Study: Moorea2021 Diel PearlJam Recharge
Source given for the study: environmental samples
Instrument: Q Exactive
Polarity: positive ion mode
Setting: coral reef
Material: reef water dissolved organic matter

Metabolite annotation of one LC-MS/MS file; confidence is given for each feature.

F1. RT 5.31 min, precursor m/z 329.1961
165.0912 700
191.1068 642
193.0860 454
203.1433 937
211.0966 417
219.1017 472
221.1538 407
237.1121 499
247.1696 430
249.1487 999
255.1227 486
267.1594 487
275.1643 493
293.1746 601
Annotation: Likely formula C17H28O6 ([M+H]+, ion C17H29O6+).
Peak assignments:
  293.1746 C17H25O4+ loss of 2 H2O
  275.1643 C17H23O3+ loss of 3 H2O
  267.1594 C15H23O4+ loss of C2H6O2
  255.1227 C13H19O5+ loss of C4H10O
  249.1487 C15H21O3+ loss of C2H8O3
  247.1696 C16H23O2+ loss of CH6O4
  221.1538 C14H21O2+
  211.0966 C11H15O4+
  203.1433 C14H19O+
  165.0912 C10H13O2+

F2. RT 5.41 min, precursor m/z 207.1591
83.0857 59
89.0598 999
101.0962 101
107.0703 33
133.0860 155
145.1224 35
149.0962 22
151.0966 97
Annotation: Triethylene glycol monobutyl ether, CCCCOCCOCCOCCO; C10H22O4, [M+H]+. No standard was run. Class: Organooxygen compounds.
Peak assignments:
  151.0966 C6H15O4+ loss of C4H8
  133.0860 C6H13O3+ loss of C4H10O
  101.0962 C6H13O+
  89.0598 C4H9O2+
  83.0857 C6H11+
Possible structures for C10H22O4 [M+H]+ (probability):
  Triethylene glycol monobutyl ether, CCCCOCCOCCOCCO: 98%
  not listed: 2%

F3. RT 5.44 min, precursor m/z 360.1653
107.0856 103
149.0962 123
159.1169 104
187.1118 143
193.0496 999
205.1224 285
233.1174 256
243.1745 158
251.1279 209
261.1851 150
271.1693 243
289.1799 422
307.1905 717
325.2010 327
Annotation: Likely formula C16H22O8 ([M+NH4]+, ion C16H26NO8+).
Peak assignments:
  251.1279 C14H19O4+
  233.1174 C14H17O3+
  205.1224 C13H17O2+
  193.0496 C10H9O4+
  187.1118 C13H15O+
  159.1169 C12H15+
  149.0962 C10H13O+
  107.0856 C8H11+

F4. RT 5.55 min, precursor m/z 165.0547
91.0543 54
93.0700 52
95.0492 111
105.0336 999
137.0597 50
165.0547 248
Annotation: Ion formula C9H9O3+; adduct and structure open.
Peak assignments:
  165.0547 precursor
  137.0597 C8H9O2+ loss of CO
  105.0336 C7H5O+ loss of C2H4O2
  95.0492 C6H7O+ loss of C3H2O2
  93.0700 C7H9+ loss of C2O3
  91.0543 C7H7+ loss of C2H2O3

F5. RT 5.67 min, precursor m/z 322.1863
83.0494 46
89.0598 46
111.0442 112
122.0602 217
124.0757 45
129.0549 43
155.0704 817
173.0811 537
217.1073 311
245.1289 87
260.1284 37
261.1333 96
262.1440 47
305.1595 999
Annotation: Ion formula C14H28NO7+; adduct and structure open.
Peak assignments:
  305.1595 C14H25O7+ loss of NH3
  261.1333 C12H21O6+ loss of C2H7NO
  217.1073 C10H17O5+
  173.0811 C8H13O4+
  155.0704 C8H11O3+
  129.0549 C6H9O3+
  111.0442 C6H7O2+
  89.0598 C4H9O2+
  83.0494 C5H7O+

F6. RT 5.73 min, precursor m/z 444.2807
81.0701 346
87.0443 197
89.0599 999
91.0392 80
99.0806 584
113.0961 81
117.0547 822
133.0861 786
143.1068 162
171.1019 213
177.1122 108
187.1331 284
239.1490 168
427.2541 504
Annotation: Likely formula C19H38O10 ([M+NH4]+, ion C19H42NO10+).
Peak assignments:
  427.2541 C19H39O10+ loss of NH3
  239.1490 C10H23O6+
  187.1331 C10H19O3+
  177.1122 C8H17O4+
  171.1019 C9H15O3+
  143.1068 C8H15O2+
  133.0861 C6H13O3+
  117.0547 C5H9O3+
  113.0961 C7H13O+
  99.0806 C6H11O+
  91.0392 C3H7O3+
  89.0599 C4H9O2+
  87.0443 C4H7O2+
  81.0701 C6H9+

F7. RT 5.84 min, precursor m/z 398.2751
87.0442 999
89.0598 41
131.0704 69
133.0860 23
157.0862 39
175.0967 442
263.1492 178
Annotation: Likely formula C18H36O8 ([M+NH4]+, ion C18H40NO8+).
Peak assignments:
  175.0967 C8H15O4+
  131.0704 C6H11O3+
  89.0598 C4H9O2+
  87.0442 C4H7O2+

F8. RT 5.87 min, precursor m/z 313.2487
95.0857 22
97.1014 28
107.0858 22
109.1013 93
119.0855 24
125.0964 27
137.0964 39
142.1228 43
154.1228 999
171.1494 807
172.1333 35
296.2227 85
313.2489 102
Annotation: Ion formula C17H33N2O3+; adduct and structure open.
Peak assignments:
  313.2489 precursor
  296.2227 C17H30NO3+ loss of NH3
  171.1494 C9H19N2O+
  154.1228 C9H16NO+
  142.1228 C8H16NO+
  109.1013 C8H13+

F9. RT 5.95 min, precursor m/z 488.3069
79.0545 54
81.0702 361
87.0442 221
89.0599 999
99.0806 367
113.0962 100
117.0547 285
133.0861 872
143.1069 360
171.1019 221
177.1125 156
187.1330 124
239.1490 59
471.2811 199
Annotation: Likely formula C21H42O11 ([M+NH4]+, ion C21H46NO11+).
Peak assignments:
  471.2811 C21H43O11+ loss of NH3
  239.1490 C10H23O6+
  187.1330 C10H19O3+
  177.1125 C8H17O4+
  171.1019 C9H15O3+
  143.1069 C8H15O2+
  133.0861 C6H13O3+
  117.0547 C5H9O3+
  113.0962 C7H13O+
  99.0806 C6H11O+
  89.0599 C4H9O2+
  87.0442 C4H7O2+
  81.0702 C6H9+
  79.0545 C6H7+

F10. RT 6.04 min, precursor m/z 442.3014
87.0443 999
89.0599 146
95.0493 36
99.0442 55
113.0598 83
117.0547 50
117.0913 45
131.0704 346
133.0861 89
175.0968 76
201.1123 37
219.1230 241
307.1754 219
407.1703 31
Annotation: Likely formula C20H40O9 ([M+NH4]+, ion C20H44NO9+).
Peak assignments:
  219.1230 C10H19O5+
  175.0968 C8H15O4+
  133.0861 C6H13O3+
  131.0704 C6H11O3+
  117.0913 C6H13O2+
  117.0547 C5H9O3+
  113.0598 C6H9O2+
  99.0442 C5H7O2+
  89.0599 C4H9O2+
  87.0443 C4H7O2+

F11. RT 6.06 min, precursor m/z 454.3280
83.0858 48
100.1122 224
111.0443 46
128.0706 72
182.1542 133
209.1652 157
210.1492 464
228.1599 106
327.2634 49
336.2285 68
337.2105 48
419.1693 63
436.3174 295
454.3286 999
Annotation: Likely formula C24H43N3O5 ([M+H]+, ion C24H44N3O5+).
Peak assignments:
  454.3286 precursor
  436.3174 C24H42N3O4+ loss of H2O
  336.2285 C18H30N3O3+
  228.1599 C12H22NO3+
  210.1492 C12H20NO2+
  209.1652 C12H21N2O+
  182.1542 C11H20NO+
  128.0706 C6H10NO2+
  111.0443 C6H7O2+
  100.1122 C6H14N+
  83.0858 C6H11+

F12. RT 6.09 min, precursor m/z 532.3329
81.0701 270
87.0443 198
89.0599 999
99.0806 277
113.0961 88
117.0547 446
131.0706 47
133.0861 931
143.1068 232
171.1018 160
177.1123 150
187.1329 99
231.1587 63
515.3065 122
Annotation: Likely formula C23H46O12 ([M+NH4]+, ion C23H50NO12+).
Peak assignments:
  515.3065 C23H47O12+ loss of NH3
  231.1587 C12H23O4+
  187.1329 C10H19O3+
  177.1123 C8H17O4+
  171.1018 C9H15O3+
  143.1068 C8H15O2+
  133.0861 C6H13O3+
  131.0706 C6H11O3+
  117.0547 C5H9O3+
  113.0961 C7H13O+
  99.0806 C6H11O+
  89.0599 C4H9O2+
  87.0443 C4H7O2+
  81.0701 C6H9+

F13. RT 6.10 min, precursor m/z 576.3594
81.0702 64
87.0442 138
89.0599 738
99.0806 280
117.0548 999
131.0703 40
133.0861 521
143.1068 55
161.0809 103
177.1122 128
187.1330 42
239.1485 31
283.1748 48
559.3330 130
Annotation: Likely formula C25H50O13 ([M+NH4]+, ion C25H54NO13+).
Peak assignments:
  559.3330 C25H51O13+ loss of NH3
  283.1748 C12H27O7+
  187.1330 C10H19O3+
  177.1122 C8H17O4+
  161.0809 C7H13O4+
  143.1068 C8H15O2+
  133.0861 C6H13O3+
  117.0548 C5H9O3+
  99.0806 C6H11O+
  89.0599 C4H9O2+
  87.0442 C4H7O2+
  81.0702 C6H9+

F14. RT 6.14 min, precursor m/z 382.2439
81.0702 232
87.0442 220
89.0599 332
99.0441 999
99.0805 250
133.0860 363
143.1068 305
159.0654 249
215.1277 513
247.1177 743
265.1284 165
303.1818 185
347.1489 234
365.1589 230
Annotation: Likely formula C17H32O8 ([M+NH4]+, ion C17H36NO8+).
Peak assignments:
  265.1284 C11H21O7+
  159.0654 C7H11O4+
  143.1068 C8H15O2+
  133.0860 C6H13O3+
  99.0805 C6H11O+
  99.0441 C5H7O2+
  89.0599 C4H9O2+
  87.0442 C4H7O2+
  81.0702 C6H9+

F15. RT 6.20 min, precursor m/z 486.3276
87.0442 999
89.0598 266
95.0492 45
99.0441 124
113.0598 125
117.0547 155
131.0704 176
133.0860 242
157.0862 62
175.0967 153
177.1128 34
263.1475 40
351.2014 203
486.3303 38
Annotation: Likely formula C22H44O10 ([M+NH4]+, ion C22H48NO10+).
Peak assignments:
  486.3303 precursor
  175.0967 C8H15O4+
  157.0862 C8H13O3+
  133.0860 C6H13O3+
  131.0704 C6H11O3+
  117.0547 C5H9O3+
  113.0598 C6H9O2+
  99.0441 C5H7O2+
  95.0492 C6H7O+
  89.0598 C4H9O2+
  87.0442 C4H7O2+

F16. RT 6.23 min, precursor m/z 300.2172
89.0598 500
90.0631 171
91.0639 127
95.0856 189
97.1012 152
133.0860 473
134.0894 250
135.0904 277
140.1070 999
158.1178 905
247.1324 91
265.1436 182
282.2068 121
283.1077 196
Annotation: Ion formula C16H30NO4+; adduct and structure open.
Peak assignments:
  282.2068 C16H28NO3+ loss of H2O
  158.1178 C8H16NO2+
  140.1070 C8H14NO+
  97.1012 C7H13+
  95.0856 C7H11+

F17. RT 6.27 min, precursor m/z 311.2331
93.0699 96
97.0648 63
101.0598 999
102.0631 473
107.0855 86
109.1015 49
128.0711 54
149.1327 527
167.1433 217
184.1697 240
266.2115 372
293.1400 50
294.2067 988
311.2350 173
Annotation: Best ion formula, uncertain: C17H31N2O3+.
Peak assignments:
  311.2350 precursor
  294.2067 C17H28NO3+ loss of NH3
  266.2115 C16H28NO2+ loss of CH3NO
  184.1697 C11H22NO+
  167.1433 C11H19O+
  149.1327 C11H17+
  128.0711 C6H10NO2+
  109.1015 C8H13+
  107.0855 C8H11+
  101.0598 C5H9O2+
  97.0648 C6H9O+
  93.0699 C7H9+

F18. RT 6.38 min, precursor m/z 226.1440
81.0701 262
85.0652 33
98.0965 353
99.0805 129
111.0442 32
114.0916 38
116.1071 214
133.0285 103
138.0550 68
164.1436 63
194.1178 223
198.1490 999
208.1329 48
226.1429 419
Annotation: Ion formula C12H20NO3+; adduct and structure open.
Peak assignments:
  226.1429 precursor
  208.1329 C12H18NO2+ loss of H2O
  198.1490 C11H20NO2+ loss of CO
  194.1178 C11H16NO2+ loss of CH4O
  164.1436 C11H18N+ loss of CH2O3
  138.0550 C7H8NO2+ loss of C5H12O
  116.1071 C6H14NO+
  99.0805 C6H11O+
  98.0965 C6H12N+
  81.0701 C6H9+

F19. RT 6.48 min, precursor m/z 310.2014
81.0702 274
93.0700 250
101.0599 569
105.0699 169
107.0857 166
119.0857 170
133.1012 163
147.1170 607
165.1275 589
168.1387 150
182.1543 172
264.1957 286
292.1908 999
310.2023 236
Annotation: Ion formula C17H28NO4+; adduct and structure open.
Peak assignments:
  310.2023 precursor
  292.1908 C17H26NO3+ loss of H2O
  264.1957 C16H26NO2+ loss of CH2O2
  182.1543 C11H20NO+
  168.1387 C10H18NO+
  165.1275 C11H17O+
  147.1170 C11H15+
  133.1012 C10H13+
  119.0857 C9H11+
  107.0857 C8H11+
  105.0699 C8H9+
  101.0599 C5H9O2+
  93.0700 C7H9+
  81.0702 C6H9+

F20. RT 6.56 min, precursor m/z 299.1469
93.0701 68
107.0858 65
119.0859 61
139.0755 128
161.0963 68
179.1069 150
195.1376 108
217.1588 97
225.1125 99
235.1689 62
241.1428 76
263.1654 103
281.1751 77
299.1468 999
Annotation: Likely formula C13H24O6 ([M+Na]+, ion C13H24NaO6+). Another ion of the same compound would help confirm this.
Peak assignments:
  299.1468 precursor
  241.1428 C13H21O4+ loss of H3NaO2
  225.1125 C12H17O4+ loss of CH7NaO2
  195.1376 C12H19O2+
  179.1069 C11H15O2+
  161.0963 C11H13O+
  139.0755 C8H11O2+
  119.0859 C9H11+
  107.0858 C8H11+
  93.0701 C7H9+

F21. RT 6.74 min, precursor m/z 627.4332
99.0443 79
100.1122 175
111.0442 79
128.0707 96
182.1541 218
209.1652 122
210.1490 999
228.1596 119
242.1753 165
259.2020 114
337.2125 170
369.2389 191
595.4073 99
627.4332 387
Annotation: Likely formula C32H58N4O8 ([M+H]+, ion C32H59N4O8+).
Peak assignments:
  627.4332 precursor
  595.4073 C31H55N4O7+ loss of CH4O
  369.2389 C19H33N2O5+
  337.2125 C18H29N2O4+
  259.2020 C13H27N2O3+
  242.1753 C13H24NO3+
  228.1596 C12H22NO3+
  210.1490 C12H20NO2+
  209.1652 C12H21N2O+
  182.1541 C11H20NO+
  128.0707 C6H10NO2+
  111.0442 C6H7O2+
  100.1122 C6H14N+
  99.0443 C5H7O2+

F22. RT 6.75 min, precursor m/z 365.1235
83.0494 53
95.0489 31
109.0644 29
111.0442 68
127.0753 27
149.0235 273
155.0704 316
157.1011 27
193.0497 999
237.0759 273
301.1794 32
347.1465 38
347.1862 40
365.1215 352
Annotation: Ion formula C18H21O8+; adduct and structure open.
Peak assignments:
  365.1215 precursor
  237.0759 C12H13O5+
  193.0497 C10H9O4+
  155.0704 C8H11O3+
  149.0235 C8H5O3+
  111.0442 C6H7O2+
  83.0494 C5H7O+

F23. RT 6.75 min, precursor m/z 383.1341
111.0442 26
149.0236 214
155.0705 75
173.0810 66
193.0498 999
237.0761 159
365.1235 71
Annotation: Ion formula C18H23O9+; adduct and structure open.
Peak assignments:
  365.1235 C18H21O8+ loss of H2O
  237.0761 C12H13O5+
  193.0498 C10H9O4+
  173.0810 C8H13O4+
  155.0705 C8H11O3+
  149.0236 C8H5O3+

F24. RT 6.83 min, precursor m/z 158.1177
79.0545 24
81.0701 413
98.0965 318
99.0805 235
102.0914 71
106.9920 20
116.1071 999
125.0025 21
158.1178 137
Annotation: Likely formula C8H15NO2 ([M+H]+, ion C8H16NO2+).
Peak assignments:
  158.1178 precursor
  116.1071 C6H14NO+ loss of C2H2O
  102.0914 C5H12NO+ loss of C3H4O
  99.0805 C6H11O+ loss of C2H5NO
  98.0965 C6H12N+ loss of C2H4O2
  81.0701 C6H9+ loss of C2H7NO2
Possible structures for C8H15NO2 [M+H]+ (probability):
  N-(6-oxohexyl)acetamide, CC(=O)NCCCCCC=O: 34%
  N-(5-oxohexyl)acetamide, CC(=O)CCCCNC(C)=O: 6%
  not listed: 60%

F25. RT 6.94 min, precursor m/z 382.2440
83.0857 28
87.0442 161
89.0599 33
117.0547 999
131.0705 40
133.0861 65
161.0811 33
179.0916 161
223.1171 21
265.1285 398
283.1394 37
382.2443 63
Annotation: Likely formula C17H32O8 ([M+NH4]+, ion C17H36NO8+).
Peak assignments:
  382.2443 precursor
  265.1285 C11H21O7+
  179.0916 C7H15O5+
  133.0861 C6H13O3+
  131.0705 C6H11O3+
  117.0547 C5H9O3+
  87.0442 C4H7O2+

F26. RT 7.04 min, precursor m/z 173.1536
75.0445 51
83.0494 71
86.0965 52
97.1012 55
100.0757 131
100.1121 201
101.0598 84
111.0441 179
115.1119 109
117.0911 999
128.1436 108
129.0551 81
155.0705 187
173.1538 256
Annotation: Likely formula C10H20O2 ([M+H]+, ion C10H21O2+).
Peak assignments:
  173.1538 precursor
  117.0911 C6H13O2+ loss of C4H8
  115.1119 C7H15O+ loss of C3H6O
  101.0598 C5H9O2+ loss of C5H12
  97.1012 C7H13+ loss of C3H8O2
  83.0494 C5H7O+ loss of C5H14O
  75.0445 C3H7O2+ loss of C7H14

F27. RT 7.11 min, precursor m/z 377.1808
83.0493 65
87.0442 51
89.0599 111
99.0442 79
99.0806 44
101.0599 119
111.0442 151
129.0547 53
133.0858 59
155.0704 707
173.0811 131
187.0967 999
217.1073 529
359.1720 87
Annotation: Ion formula C17H29O9+; adduct and structure open.
Peak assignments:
  217.1073 C10H17O5+
  187.0967 C9H15O4+
  173.0811 C8H13O4+
  155.0704 C8H11O3+
  133.0858 C6H13O3+
  129.0547 C6H9O3+
  111.0442 C6H7O2+
  101.0599 C5H9O2+
  99.0806 C6H11O+
  99.0442 C5H7O2+
  89.0599 C4H9O2+
  87.0442 C4H7O2+
  83.0493 C5H7O+

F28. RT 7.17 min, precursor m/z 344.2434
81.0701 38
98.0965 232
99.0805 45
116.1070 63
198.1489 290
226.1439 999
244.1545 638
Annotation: Ion formula C18H34NO5+; adduct and structure open.
Peak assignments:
  244.1545 C12H22NO4+
  226.1439 C12H20NO3+
  198.1489 C11H20NO2+
  116.1070 C6H14NO+
  99.0805 C6H11O+
  98.0965 C6H12N+

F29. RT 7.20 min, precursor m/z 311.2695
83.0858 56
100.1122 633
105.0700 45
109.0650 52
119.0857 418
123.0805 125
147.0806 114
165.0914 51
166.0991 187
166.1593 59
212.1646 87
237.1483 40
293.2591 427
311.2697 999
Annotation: Likely formula C18H34N2O2 ([M+H]+, ion C18H35N2O2+).
Peak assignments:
  311.2697 precursor
  293.2591 C18H33N2O+ loss of H2O
  212.1646 C12H22NO2+ loss of C6H13N
  166.1593 C11H20N+
  166.0991 C10H14O2+•
  165.0914 C10H13O2+
  147.0806 C10H11O+
  123.0805 C8H11O+
  119.0857 C9H11+
  109.0650 C7H9O+
  105.0700 C8H9+
  100.1122 C6H14N+
  83.0858 C6H11+
Possible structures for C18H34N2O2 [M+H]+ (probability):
  1,8-diazacycloicosane-9,20-dione, O=C1CCCCCCCCCCC(=O)NCCCCCCN1: 27%
  not listed: 73%

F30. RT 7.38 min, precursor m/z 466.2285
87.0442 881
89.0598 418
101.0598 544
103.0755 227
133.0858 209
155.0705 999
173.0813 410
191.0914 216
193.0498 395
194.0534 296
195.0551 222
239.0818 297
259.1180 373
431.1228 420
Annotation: Likely formula C20H32O11 ([M+NH4]+, ion C20H36NO11+). Class: Carboxylic acids and derivatives.
Peak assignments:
  259.1180 C12H19O6+
  193.0498 C10H9O4+
  191.0914 C8H15O5+
  173.0813 C8H13O4+
  155.0705 C8H11O3+
  133.0858 C6H13O3+
  103.0755 C5H11O2+
  101.0598 C5H9O2+
  89.0598 C4H9O2+
  87.0442 C4H7O2+

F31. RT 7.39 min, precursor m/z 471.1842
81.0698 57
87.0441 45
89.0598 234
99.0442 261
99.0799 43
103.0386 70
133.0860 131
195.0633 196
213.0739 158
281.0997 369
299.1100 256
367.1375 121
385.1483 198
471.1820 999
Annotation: Likely formula C20H32O11 ([M+Na]+, ion C20H32NaO11+).
Peak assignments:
  471.1820 precursor
  385.1483 C16H26NaO9+ loss of C4H6O2
  367.1375 C16H24NaO8+
  299.1100 C12H20NaO7+
  281.0997 C12H18NaO6+
  213.0739 C8H14NaO5+
  195.0633 C8H12NaO4+
  133.0860 C6H13O3+
  103.0386 C4H7O3+
  99.0799 C6H11O+
  99.0442 C5H7O2+
  89.0598 C4H9O2+
  87.0441 C4H7O2+
  81.0698 C6H9+
Possible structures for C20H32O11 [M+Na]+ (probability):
  CC(O)CC(=O)OC(C)CC(=O)OC(C)CC(=O)OC(C)CC(=O)OC(C)CC(=O)O: 43%
  COCOC(C=CC(=O)O)C(C)OC(=O)C=CC(OCOC)C(C)OC(=O)CC(C)O: 3%
  not listed: 54%

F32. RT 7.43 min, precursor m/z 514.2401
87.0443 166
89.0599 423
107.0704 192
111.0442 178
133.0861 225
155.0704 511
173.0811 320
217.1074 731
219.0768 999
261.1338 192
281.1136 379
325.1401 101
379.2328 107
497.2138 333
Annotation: Best ion formula, uncertain: C23H36N3O10+.
Peak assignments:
  497.2138 C23H33N2O10+ loss of NH3
  325.1401 C15H21N2O6+
  281.1136 C13H17N2O5+
  261.1338 C12H21O6+
  219.0768 C11H11N2O3+
  217.1074 C10H17O5+
  173.0811 C8H13O4+
  155.0704 C8H11O3+
  133.0861 C6H13O3+
  111.0442 C6H7O2+
  107.0704 C4H11O3+
  89.0599 C4H9O2+
  87.0443 C4H7O2+

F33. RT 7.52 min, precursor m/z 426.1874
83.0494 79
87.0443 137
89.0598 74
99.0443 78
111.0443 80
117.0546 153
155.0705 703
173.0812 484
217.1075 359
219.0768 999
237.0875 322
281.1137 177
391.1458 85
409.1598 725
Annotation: Best ion formula, uncertain: C19H28N3O8+.
Peak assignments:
  409.1598 C19H25N2O8+ loss of NH3
  281.1137 C13H17N2O5+
  237.0875 C11H13N2O4+
  219.0768 C11H11N2O3+
  217.1075 C10H17O5+
  173.0812 C8H13O4+
  155.0705 C8H11O3+
  117.0546 C5H9O3+
  111.0443 C6H7O2+
  99.0443 C5H7O2+
  89.0598 C4H9O2+
  87.0443 C4H7O2+
  83.0494 C5H7O+
